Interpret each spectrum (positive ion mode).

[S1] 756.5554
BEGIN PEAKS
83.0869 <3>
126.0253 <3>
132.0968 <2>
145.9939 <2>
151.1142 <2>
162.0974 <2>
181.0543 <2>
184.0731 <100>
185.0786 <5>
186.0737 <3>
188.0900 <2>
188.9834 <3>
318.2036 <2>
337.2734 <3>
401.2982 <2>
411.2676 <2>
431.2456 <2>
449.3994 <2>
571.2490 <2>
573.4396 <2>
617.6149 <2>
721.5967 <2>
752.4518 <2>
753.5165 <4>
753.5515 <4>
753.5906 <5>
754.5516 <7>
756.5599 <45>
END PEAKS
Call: Lipid: PC 34:3 (C42H78NO8P, [M+H]+). tR 782 s.
Peak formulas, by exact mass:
- 184.0731 C5H15NO4P+

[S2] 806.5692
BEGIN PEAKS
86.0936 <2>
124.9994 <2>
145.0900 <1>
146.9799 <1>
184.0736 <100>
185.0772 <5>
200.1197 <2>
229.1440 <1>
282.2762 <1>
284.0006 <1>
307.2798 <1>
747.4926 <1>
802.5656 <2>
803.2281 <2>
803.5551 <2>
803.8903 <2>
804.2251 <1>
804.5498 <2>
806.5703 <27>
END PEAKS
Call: PC 38:6, C46H80NO8P, [M+H]+; phosphatidylcholine by its class-specific fragments. tR 773 s.

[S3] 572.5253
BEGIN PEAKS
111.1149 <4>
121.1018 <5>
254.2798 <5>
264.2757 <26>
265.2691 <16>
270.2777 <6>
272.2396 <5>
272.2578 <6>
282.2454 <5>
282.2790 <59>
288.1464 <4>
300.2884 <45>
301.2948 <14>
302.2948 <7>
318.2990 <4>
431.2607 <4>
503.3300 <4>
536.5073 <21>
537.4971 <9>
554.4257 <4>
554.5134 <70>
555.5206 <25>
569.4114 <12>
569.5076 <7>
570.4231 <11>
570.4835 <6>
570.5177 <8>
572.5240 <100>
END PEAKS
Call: Ion C34H70NO5+, likely [M+H]+ of C34H69NO5; structure open. Likely class: Sphingolipids. tR 774 s.
Peak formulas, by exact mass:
- 270.2777 C17H36NO+
- 272.2578 C16H34NO2+
- 282.2790 C18H36NO+
- 300.2884 C18H38NO2+
- 318.2990 C18H40NO3+
- 554.5134 C34H68NO4+
- 572.5240 precursor

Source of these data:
Organism or sample type: Mus musculus
MS platform: maXis
Genotype: Iga knockout
Material: feces
Health: NASH, HCC, no IgA
Method: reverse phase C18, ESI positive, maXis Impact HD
Strain: C57Bl/6
Time: 11 months
Antibiotics: none
Extract: ethanol-water (9:1)
Treatment: high-fat diet
Title: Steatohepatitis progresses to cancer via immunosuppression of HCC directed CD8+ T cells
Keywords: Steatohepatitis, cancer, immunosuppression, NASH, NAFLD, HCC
